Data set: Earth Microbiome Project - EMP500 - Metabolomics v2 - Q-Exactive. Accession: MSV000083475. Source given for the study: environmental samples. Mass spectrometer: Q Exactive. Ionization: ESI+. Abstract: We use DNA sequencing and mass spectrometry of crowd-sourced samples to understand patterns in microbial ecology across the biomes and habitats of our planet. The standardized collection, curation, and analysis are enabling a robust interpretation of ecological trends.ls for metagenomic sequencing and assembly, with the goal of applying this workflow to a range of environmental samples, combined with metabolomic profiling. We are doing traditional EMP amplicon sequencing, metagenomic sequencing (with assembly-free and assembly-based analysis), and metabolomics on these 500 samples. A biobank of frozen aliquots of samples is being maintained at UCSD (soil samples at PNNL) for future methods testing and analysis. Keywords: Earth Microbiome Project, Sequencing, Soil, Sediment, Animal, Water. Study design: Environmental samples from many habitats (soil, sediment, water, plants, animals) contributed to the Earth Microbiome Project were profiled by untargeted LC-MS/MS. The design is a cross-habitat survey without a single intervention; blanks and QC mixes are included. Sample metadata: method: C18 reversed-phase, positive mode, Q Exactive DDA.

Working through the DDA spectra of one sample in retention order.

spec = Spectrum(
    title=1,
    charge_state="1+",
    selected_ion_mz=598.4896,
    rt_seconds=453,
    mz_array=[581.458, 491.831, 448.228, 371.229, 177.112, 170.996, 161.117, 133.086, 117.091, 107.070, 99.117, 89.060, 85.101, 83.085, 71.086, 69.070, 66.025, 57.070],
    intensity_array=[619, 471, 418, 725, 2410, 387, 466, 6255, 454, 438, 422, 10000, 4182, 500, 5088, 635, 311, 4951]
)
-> C31H68NO9+; most likely C31H64O9 as [M+NH4]+. No structure assigned. Likely class: Organooxygen compounds. (p = 0.98).
Peak formulas, by exact mass: 57.070 = C4H9+ | 69.070 = C5H9+ | 71.086 = C5H11+ | 83.085 = C6H11+ | 85.101 = C6H13+ | 99.117 = C7H15+ | 107.070 = C4H11O3+ | 117.091 = C6H13O2+ | 161.117 = C8H17O3+
Possible structures for C31H64O9 [M+NH4]+ (probability): 30% CCCCCCCCCCCCCCCOCCOCCOCCOCCOCCOCCOCCOCCO | 70% something else

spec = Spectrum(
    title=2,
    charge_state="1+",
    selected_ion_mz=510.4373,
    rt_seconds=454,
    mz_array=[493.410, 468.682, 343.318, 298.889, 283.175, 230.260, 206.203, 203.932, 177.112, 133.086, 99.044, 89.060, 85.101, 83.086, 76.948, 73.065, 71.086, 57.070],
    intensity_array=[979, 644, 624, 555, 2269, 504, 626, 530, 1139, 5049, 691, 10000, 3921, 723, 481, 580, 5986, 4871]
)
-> C27H60NO7+; most likely C27H56O7 as [M+NH4]+. No structure assigned. Likely class: Organooxygen compounds. (p = 0.97).
Peak formulas, by exact mass: 57.070 = C4H9+ | 71.086 = C5H11+ | 73.065 = C4H9O+ | 83.086 = C6H11+ | 85.101 = C6H13+ | 99.044 = C5H7O2+ | 283.175 = C12H27O7+ | 493.410 = C27H57O7+ (NH3 lost)
Possible structures for C27H56O7 [M+NH4]+ (probability): 56% CCCCCCCCCCCCCCCOCCOCCOCCOCCOCCOCCO | 44% something else

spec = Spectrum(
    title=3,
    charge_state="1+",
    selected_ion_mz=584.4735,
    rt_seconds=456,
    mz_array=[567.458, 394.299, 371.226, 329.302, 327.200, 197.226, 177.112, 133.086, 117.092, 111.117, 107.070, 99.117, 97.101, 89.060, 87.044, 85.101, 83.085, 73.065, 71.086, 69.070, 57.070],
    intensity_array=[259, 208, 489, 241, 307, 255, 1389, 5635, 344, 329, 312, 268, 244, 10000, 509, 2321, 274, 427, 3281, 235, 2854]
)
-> C30H66NO9+; most likely C30H62O9 as [M+NH4]+. No structure assigned. Likely class: Organooxygen compounds. (p = 0.97).
Peak formulas, by exact mass: 57.070 = C4H9+ | 71.086 = C5H11+ | 73.065 = C4H9O+ | 85.101 = C6H13+ | 87.044 = C4H7O2+ | 89.060 = C4H9O2+ | 133.086 = C6H13O3+ | 177.112 = C8H17O4+
Possible structures for C30H62O9 [M+NH4]+ (probability): 50% CCCCCCCCCCCCCCOCCOCCOCCOCCOCCOCCOCCOCCO | 50% something else

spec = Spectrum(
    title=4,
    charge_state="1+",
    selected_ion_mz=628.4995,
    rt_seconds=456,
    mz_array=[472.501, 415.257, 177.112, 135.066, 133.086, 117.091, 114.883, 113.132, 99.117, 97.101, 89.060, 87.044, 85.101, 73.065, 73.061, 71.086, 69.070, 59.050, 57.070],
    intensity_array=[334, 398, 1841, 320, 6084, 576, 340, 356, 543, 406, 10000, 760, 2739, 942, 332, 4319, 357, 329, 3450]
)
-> C32H70NO10+; most likely C32H66O10 as [M+NH4]+. No structure assigned. Likely class: Organooxygen compounds. (p = 0.97).
Peak formulas, by exact mass: 57.070 = C4H9+ | 71.086 = C5H11+ | 73.065 = C4H9O+ | 85.101 = C6H13+ | 87.044 = C4H7O2+ | 89.060 = C4H9O2+ | 97.101 = C7H13+ | 99.117 = C7H15+ | 117.091 = C6H13O2+ | 133.086 = C6H13O3+ | 177.112 = C8H17O4+
Possible structures for C32H66O10 [M+NH4]+ (probability): 50% CCCCCCCCCCCCCCOCCOCCOCCOCCOCCOCCOCCOCCOCCO | 50% something else

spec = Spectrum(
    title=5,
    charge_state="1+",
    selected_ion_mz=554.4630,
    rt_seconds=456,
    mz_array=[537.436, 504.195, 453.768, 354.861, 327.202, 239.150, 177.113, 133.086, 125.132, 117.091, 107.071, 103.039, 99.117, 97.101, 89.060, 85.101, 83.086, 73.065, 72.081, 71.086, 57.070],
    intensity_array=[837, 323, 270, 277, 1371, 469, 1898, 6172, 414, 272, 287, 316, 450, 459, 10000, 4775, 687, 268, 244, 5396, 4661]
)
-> C29H64NO8+; most likely C29H60O8 as [M+NH4]+. No structure assigned. Likely class: Organooxygen compounds. (p = 0.99).
Peak formulas, by exact mass: 57.070 = C4H9+ | 71.086 = C5H11+ | 83.086 = C6H11+ | 85.101 = C6H13+ | 97.101 = C7H13+ | 99.117 = C7H15+ | 125.132 = C9H17+ | 239.150 = C10H23O6+ | 327.202 = C14H31O8+ | 537.436 = C29H61O8+ (NH3 lost)
Possible structures for C29H60O8 [M+NH4]+ (probability): 30% CCCCCCCCCCCCCCCOCCOCCOCCOCCOCCOCCOCCO | 70% something else

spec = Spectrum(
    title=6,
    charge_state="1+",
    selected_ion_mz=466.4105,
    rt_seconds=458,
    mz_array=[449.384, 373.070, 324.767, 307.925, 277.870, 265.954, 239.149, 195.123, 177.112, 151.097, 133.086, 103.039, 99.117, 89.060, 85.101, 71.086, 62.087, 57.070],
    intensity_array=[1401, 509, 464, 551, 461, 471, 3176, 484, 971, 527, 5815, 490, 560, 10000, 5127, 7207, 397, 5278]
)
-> C25H56NO6+; most likely C25H52O6 as [M+NH4]+. No structure assigned. Likely class: Organooxygen compounds. (p = 0.95).
Peak formulas, by exact mass: 57.070 = C4H9+ | 71.086 = C5H11+ | 85.101 = C6H13+ | 99.117 = C7H15+ | 103.039 = C4H7O3+ | 151.097 = C6H15O4+ | 195.123 = C8H19O5+ | 239.149 = C10H23O6+ | 449.384 = C25H53O6+ (NH3 lost)
Possible structures for C25H52O6 [M+NH4]+ (probability): 30% CCCCCCCCCCCCCCCOCCOCCOCCOCCOCCO | 70% something else

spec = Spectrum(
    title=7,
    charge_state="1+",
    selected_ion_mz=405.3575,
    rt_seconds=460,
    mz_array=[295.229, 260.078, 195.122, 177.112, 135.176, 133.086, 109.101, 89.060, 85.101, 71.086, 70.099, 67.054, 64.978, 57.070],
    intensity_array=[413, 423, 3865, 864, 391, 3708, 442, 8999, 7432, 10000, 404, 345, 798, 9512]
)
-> C23H49O5+; most likely C23H48O5 as [M+H]+. No structure assigned. Likely class: Organooxygen compounds. (p = 0.96).
Peak formulas, by exact mass: 57.070 = C4H9+ | 71.086 = C5H11+ | 85.101 = C6H13+ | 109.101 = C8H13+ | 195.122 = C8H19O5+
Possible structures for C23H48O5 [M+H]+ (probability): 30% 2-[2-[2-(2-pentadecoxyethoxy)ethoxy]ethoxy]ethanol, CCCCCCCCCCCCCCCOCCOCCOCCOCCO | 4% CC(C)CCCC(C)CCCC(C)CCOCCOCCOCCOCCO | 66% something else

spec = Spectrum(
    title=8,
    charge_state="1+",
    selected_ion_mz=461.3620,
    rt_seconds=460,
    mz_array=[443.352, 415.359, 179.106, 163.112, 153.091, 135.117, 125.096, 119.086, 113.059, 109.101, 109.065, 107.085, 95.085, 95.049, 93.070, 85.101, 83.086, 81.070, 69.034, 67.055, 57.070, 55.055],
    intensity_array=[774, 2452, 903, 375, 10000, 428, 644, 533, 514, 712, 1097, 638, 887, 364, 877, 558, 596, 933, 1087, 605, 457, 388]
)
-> The ion is C29H49O4+. (p = 0.99).
Peak formulas, by exact mass: 57.070 = C4H9+ | 67.055 = C5H7+ | 69.034 = C4H5O+ | 81.070 = C6H9+ | 83.086 = C6H11+ | 85.101 = C6H13+ | 93.070 = C7H9+ | 95.085 = C7H11+ | 107.085 = C8H11+ | 109.065 = C7H9O+ | 109.101 = C8H13+ | 113.059 = C6H9O2+ | 119.086 = C9H11+ | 125.096 = C8H13O+ | 135.117 = C10H15+ | 153.091 = C9H13O2+ | 179.106 = C11H15O2+ | 415.359 = C28H47O2+ (CH2O2 lost) | 443.352 = C29H47O3+ (H2O lost)

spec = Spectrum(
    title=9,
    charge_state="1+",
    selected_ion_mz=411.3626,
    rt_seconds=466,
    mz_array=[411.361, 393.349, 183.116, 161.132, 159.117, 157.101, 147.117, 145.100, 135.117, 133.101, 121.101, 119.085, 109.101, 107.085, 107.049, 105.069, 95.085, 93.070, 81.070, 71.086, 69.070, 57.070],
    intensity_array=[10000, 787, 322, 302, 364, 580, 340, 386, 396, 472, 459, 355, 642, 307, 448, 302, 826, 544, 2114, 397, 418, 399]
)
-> The ion is C29H47O+. Likely class: Steroids and steroid derivatives. (p = 0.99).
Peak formulas, by exact mass: 57.070 = C4H9+ | 69.070 = C5H9+ | 71.086 = C5H11+ | 81.070 = C6H9+ | 93.070 = C7H9+ | 95.085 = C7H11+ | 105.069 = C8H9+ | 107.049 = C7H7O+ | 107.085 = C8H11+ | 109.101 = C8H13+ | 119.085 = C9H11+ | 121.101 = C9H13+ | 133.101 = C10H13+ | 135.117 = C10H15+ | 145.100 = C11H13+ | 147.117 = C11H15+ | 157.101 = C12H13+ | 159.117 = C12H15+ | 161.132 = C12H17+ | 183.116 = C14H15+ | 411.361 = C29H47O+ precursor
Possible structures (probability): 24% Stigmasta-3,5-dien-7-one, CCC(CCC(C)C1CCC2C3C(=O)C=C4C=CCCC4(C)C3CCC12C)C(C)C as [M+H]+ | 9% 6alpha-hydroxystigmast-4-en-3-one, CCC(CCC(C)C1CCC2C3CC(O)C4=CC(=O)CCC4(C)C3CCC12C)C(C)C as [M+H-H2O]+ | 3% CCC(CCC(C)C1CCC2C3C(=O)C=C4CC(O)CCC4(C)C3CCC12C)C(C)C as [M+H-H2O]+ | 64% something else

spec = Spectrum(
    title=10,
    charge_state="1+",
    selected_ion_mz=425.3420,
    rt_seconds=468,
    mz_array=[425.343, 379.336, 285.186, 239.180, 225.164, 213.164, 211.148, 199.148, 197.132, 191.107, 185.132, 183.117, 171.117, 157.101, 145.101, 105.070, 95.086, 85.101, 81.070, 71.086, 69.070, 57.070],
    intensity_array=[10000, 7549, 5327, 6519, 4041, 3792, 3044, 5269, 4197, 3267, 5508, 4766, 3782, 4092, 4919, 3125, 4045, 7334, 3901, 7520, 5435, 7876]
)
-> The ion is C29H45O2+. (p = 0.93).
Peak formulas, by exact mass: 57.070 = C4H9+ | 69.070 = C5H9+ | 71.086 = C5H11+ | 81.070 = C6H9+ | 85.101 = C6H13+ | 95.086 = C7H11+ | 105.070 = C8H9+ | 145.101 = C11H13+ | 157.101 = C12H13+ | 171.117 = C13H15+ | 183.117 = C14H15+ | 185.132 = C14H17+ | 191.107 = C12H15O2+ | 197.132 = C15H17+ | 199.148 = C15H19+ | 211.148 = C16H19+ | 213.164 = C16H21+ | 225.164 = C17H21+ | 239.180 = C18H23+ | 285.186 = C19H25O2+ | 379.336 = C28H43+ (CH2O2 lost) | 425.343 = C29H45O2+ precursor

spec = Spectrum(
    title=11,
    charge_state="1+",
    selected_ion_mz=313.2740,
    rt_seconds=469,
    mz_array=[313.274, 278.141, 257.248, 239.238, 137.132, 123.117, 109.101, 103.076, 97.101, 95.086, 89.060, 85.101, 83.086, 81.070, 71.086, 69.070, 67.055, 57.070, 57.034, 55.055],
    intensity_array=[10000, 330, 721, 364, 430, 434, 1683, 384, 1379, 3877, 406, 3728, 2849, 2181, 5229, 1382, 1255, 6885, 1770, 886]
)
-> The ion is C19H37O3+. Likely class: Glycerolipids. (p = 1.00).
Peak formulas, by exact mass: 55.055 = C4H7+ | 57.034 = C3H5O+ | 57.070 = C4H9+ | 67.055 = C5H7+ | 69.070 = C5H9+ | 71.086 = C5H11+ | 81.070 = C6H9+ | 83.086 = C6H11+ | 85.101 = C6H13+ | 95.086 = C7H11+ | 97.101 = C7H13+ | 103.076 = C5H11O2+ | 109.101 = C8H13+ | 123.117 = C9H15+ | 137.132 = C10H17+ | 257.248 = C16H33O2+ (C3H4O lost) | 313.274 = C19H37O3+ precursor

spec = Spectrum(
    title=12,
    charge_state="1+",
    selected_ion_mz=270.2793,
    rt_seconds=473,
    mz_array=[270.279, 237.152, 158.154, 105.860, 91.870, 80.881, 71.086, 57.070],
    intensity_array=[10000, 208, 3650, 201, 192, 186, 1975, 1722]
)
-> C17H36NO+; most likely C17H35NO as [M+H]+. No structure assigned. (p = 0.97).
Peak formulas, by exact mass: 57.070 = C4H9+ | 71.086 = C5H11+ | 158.154 = C9H20NO+ | 270.279 = C17H36NO+ precursor
Possible structures for C17H35NO [M+H]+ (probability): 28% N,N-bis(2-ethylhexyl)formamide, CCCCC(CC)CN(C=O)CC(CC)CCCC | 6% N,N-dioctylformamide, CCCCCCCCN(C=O)CCCCCCCC | 4% N-octylnonanamide, CCCCCCCCNC(=O)CCCCCCCC | 62% something else

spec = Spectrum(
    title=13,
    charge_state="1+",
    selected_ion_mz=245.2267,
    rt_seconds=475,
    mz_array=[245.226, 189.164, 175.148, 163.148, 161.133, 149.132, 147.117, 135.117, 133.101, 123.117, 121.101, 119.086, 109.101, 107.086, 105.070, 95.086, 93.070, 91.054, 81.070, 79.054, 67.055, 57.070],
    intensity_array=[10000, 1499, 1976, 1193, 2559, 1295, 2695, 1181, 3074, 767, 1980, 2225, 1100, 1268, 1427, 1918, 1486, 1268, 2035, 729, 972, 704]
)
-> The ion is C18H29+. (p = 1.00).
Peak formulas, by exact mass: 57.070 = C4H9+ | 67.055 = C5H7+ | 79.054 = C6H7+ | 81.070 = C6H9+ | 91.054 = C7H7+ | 93.070 = C7H9+ | 95.086 = C7H11+ | 105.070 = C8H9+ | 107.086 = C8H11+ | 109.101 = C8H13+ | 119.086 = C9H11+ | 121.101 = C9H13+ | 123.117 = C9H15+ | 133.101 = C10H13+ | 135.117 = C10H15+ | 147.117 = C11H15+ (C7H14 lost) | 149.132 = C11H17+ (C7H12 lost) | 161.133 = C12H17+ (C6H12 lost) | 163.148 = C12H19+ (C6H10 lost) | 175.148 = C13H19+ (C5H10 lost) | 189.164 = C14H21+ (C4H8 lost) | 245.226 = C18H29+ precursor

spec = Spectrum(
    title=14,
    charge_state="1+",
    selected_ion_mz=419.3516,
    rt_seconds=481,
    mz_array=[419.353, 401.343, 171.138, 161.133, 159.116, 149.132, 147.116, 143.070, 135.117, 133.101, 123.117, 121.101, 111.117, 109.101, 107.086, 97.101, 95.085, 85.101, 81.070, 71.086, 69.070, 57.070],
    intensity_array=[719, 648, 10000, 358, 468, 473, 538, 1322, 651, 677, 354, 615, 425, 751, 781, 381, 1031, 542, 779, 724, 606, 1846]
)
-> The ion is C27H47O3+. (p = 0.99).
Peak formulas, by exact mass: 57.070 = C4H9+ | 69.070 = C5H9+ | 71.086 = C5H11+ | 81.070 = C6H9+ | 85.101 = C6H13+ | 95.085 = C7H11+ | 107.086 = C8H11+ | 109.101 = C8H13+ | 111.117 = C8H15+ | 121.101 = C9H13+ | 133.101 = C10H13+ | 135.117 = C10H15+ | 143.070 = C7H11O3+ | 147.116 = C11H15+ | 149.132 = C11H17+ | 159.116 = C12H15+ | 171.138 = C10H19O2+ | 401.343 = C27H45O2+ (H2O lost) | 419.353 = C27H47O3+ precursor

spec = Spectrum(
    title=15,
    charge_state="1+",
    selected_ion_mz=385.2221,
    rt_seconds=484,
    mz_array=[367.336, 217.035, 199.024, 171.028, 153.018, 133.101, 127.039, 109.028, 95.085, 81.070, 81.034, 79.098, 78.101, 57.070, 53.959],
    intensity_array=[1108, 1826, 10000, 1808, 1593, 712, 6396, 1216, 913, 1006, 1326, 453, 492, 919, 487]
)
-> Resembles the [M+H]+ spectrum of Dodecyl gallate (CCCCCCCCCCCCOC(=O)c1cc(O)c(O)c(O)c1, m/z 339.2166); the precursor differs by +CH2O2. So [M+H]+ of C20H32O7. Treat the relationship as a lead only.
Peak formulas, by exact mass: 57.070 = C4H9+ | 81.034 = C5H5O+ | 81.070 = C6H9+ | 95.085 = C7H11+ | 109.028 = C6H5O2+ | 127.039 = C6H7O3+ | 133.101 = C10H13+ | 153.018 = C7H5O4+ | 171.028 = C7H7O5+ | 199.024 = C8H7O6+ | 217.035 = C8H9O7+

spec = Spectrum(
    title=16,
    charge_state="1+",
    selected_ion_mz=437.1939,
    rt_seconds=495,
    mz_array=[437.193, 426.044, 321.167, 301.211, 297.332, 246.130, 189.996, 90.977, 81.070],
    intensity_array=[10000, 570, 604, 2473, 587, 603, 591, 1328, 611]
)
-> No annotation.

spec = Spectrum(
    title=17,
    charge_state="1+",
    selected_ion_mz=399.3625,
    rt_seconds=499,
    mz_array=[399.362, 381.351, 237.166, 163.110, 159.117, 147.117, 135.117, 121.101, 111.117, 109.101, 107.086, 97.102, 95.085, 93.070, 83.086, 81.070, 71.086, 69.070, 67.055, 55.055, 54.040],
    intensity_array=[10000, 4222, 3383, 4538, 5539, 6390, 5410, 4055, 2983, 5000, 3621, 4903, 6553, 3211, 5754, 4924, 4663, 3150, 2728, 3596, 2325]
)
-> The ion is C28H47O+. Likely class: Steroids and steroid derivatives. (p = 0.96).
Peak formulas, by exact mass: 55.055 = C4H7+ | 67.055 = C5H7+ | 69.070 = C5H9+ | 71.086 = C5H11+ | 81.070 = C6H9+ | 83.086 = C6H11+ | 93.070 = C7H9+ | 95.085 = C7H11+ | 97.102 = C7H13+ | 107.086 = C8H11+ | 109.101 = C8H13+ | 111.117 = C8H15+ | 121.101 = C9H13+ | 135.117 = C10H15+ | 147.117 = C11H15+ | 159.117 = C12H15+ | 381.351 = C28H45+ (H2O lost) | 399.362 = C28H47O+ precursor
Possible structures for C28H46O [M+H]+ (probability): 21% ergosta-5,7-dien-3betabeta-ol, CC(C)C(C)CCC(C)C1CCC2C3=CC=C4CC(O)CCC4(C)C3CCC21C | 17% CCC(C=CC(C)C1CCC2C3CC=C4CC(O)CCC4(C)C3CCC12C)CC | 11% CC(C)C(C)CCC(C)C1CCC2C3CC(=O)C4CC=CCC4(C)C3CCC12C | 5% 22-Dihydroergocalciferol, C=C1CCC(O)CC1=CC=C1CCCC2(C)C1CCC2C(C)CCC(C)C(C)C | 46% something else

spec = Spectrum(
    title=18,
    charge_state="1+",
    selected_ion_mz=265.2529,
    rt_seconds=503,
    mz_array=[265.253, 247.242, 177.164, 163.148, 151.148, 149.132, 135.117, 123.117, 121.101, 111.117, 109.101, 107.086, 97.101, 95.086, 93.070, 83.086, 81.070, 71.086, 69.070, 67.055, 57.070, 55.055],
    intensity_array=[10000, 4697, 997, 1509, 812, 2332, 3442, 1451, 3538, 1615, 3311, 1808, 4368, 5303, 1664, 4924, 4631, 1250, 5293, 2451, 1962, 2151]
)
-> The ion is C18H33O+. Likely class: Fatty Acyls. (p = 1.00).
Peak formulas, by exact mass: 55.055 = C4H7+ | 57.070 = C4H9+ | 67.055 = C5H7+ | 69.070 = C5H9+ | 71.086 = C5H11+ | 81.070 = C6H9+ | 83.086 = C6H11+ | 93.070 = C7H9+ | 95.086 = C7H11+ | 97.101 = C7H13+ | 107.086 = C8H11+ | 109.101 = C8H13+ | 111.117 = C8H15+ | 121.101 = C9H13+ | 123.117 = C9H15+ | 135.117 = C10H15+ | 149.132 = C11H17+ | 151.148 = C11H19+ | 163.148 = C12H19+ | 177.164 = C13H21+ (C5H12O lost) | 247.242 = C18H31+ (H2O lost) | 265.253 = C18H33O+ precursor

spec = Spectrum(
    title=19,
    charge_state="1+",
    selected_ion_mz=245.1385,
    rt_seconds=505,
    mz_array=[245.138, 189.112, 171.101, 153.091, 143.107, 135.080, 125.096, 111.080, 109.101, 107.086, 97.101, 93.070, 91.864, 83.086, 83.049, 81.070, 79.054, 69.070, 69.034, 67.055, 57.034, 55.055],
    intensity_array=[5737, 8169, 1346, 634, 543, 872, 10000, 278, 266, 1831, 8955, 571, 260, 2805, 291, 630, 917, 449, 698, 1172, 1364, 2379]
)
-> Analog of Diethyl 2-methyl-3-oxosuccinate (CCOC(=O)C(=O)C(C)C(=O)OCC); mass difference +42.0470, +C3H6. Formula C12H20O5, [M+H]+. The formula is firmer than the structure.
Peak formulas, by exact mass: 55.055 = C4H7+ | 57.034 = C3H5O+ | 67.055 = C5H7+ | 69.034 = C4H5O+ | 69.070 = C5H9+ | 79.054 = C6H7+ | 81.070 = C6H9+ | 83.086 = C6H11+ | 93.070 = C7H9+ | 97.101 = C7H13+ | 107.086 = C8H11+ | 109.101 = C8H13+ | 111.080 = C7H11O+ | 125.096 = C8H13O+ | 135.080 = C9H11O+ | 153.091 = C9H13O2+ (C3H8O3 lost) | 171.101 = C9H15O3+ (C3H6O2 lost) | 189.112 = C9H17O4+ (C3H4O lost) | 245.138 = C12H21O5+ precursor

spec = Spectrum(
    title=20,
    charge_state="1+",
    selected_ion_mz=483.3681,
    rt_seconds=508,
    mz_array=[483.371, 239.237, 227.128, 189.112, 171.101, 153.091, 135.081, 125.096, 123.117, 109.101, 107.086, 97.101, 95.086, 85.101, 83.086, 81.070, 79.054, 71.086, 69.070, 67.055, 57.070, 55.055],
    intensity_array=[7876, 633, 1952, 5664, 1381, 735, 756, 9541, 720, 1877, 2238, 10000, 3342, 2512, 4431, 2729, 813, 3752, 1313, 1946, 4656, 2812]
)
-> Unknown.

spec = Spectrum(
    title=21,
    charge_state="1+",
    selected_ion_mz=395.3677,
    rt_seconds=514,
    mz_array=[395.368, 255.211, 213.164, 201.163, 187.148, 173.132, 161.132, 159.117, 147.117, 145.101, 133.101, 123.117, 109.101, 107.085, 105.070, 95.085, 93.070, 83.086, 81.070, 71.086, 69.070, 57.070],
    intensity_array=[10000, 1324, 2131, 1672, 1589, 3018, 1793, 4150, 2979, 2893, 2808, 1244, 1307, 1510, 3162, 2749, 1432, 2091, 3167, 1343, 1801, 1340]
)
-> The ion is C29H47+. Likely class: Steroids and steroid derivatives. (p = 0.97).
Peak formulas, by exact mass: 57.070 = C4H9+ | 69.070 = C5H9+ | 71.086 = C5H11+ | 81.070 = C6H9+ | 83.086 = C6H11+ | 93.070 = C7H9+ | 95.085 = C7H11+ | 105.070 = C8H9+ | 107.085 = C8H11+ | 109.101 = C8H13+ | 123.117 = C9H15+ | 133.101 = C10H13+ | 145.101 = C11H13+ | 147.117 = C11H15+ | 159.117 = C12H15+ | 161.132 = C12H17+ | 173.132 = C13H17+ | 187.148 = C14H19+ | 201.163 = C15H21+ | 213.164 = C16H21+ | 255.211 = C19H27+ | 395.368 = C29H47+ precursor
Possible structures for C29H50O2 [M+H-2H2O]+ (probability): 9% Ikshusterol, CCC(CCC(C)C1CCC2C3C(O)C=C4CC(O)CCC4(C)C3CCC12C)C(C)C | 4% CCC(CCC(C)C1CCC2C3CC=C4CC(O)CCC4(C)C3CC(O)C12C)C(C)C | 87% something else

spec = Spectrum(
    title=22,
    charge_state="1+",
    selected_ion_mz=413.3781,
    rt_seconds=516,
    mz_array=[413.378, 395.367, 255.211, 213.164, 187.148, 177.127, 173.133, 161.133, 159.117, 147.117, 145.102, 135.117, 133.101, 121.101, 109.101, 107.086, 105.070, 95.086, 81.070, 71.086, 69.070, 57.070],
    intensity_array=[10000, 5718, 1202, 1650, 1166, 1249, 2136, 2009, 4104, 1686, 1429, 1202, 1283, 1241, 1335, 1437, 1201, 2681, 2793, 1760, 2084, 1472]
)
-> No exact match. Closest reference: 7alpha-Hydroxycholesterol, CC(C)CCCC(C)C1CCC2C3C(O)C=C4CC(O)CCC4(C)C3CCC12C ([M+H-H2O]+ 385.3465), shifted by +28.0313 (+C2H4). That gives C29H49O+.
Peak formulas, by exact mass: 57.070 = C4H9+ | 69.070 = C5H9+ | 71.086 = C5H11+ | 81.070 = C6H9+ | 95.086 = C7H11+ | 105.070 = C8H9+ | 107.086 = C8H11+ | 109.101 = C8H13+ | 121.101 = C9H13+ | 133.101 = C10H13+ | 135.117 = C10H15+ | 145.102 = C11H13+ | 147.117 = C11H15+ | 159.117 = C12H15+ | 161.133 = C12H17+ | 173.133 = C13H17+ | 177.127 = C12H17O+ | 187.148 = C14H19+ | 213.164 = C16H21+ | 255.211 = C19H27+ | 395.367 = C29H47+ (H2O lost) | 413.378 = C29H49O+ precursor

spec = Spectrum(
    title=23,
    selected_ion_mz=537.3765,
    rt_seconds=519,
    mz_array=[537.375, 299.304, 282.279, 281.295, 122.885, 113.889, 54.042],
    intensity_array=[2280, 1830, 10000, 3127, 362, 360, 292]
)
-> Unknown.

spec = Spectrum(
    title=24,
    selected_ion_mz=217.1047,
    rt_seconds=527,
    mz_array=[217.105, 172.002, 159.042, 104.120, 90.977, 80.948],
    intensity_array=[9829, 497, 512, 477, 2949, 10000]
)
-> Unknown.

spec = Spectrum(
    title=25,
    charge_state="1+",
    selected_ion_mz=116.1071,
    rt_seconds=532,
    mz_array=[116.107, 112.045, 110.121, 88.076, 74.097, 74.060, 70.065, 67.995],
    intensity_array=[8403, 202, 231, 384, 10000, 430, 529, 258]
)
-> The ion is C6H14NO+. (p = 1.00).
Peak formulas, by exact mass: 70.065 = C4H8N+ (C2H6O lost) | 74.060 = C3H8NO+ (C3H6 lost) | 74.097 = C4H12N+ (C2H2O lost) | 116.107 = C6H14NO+ precursor
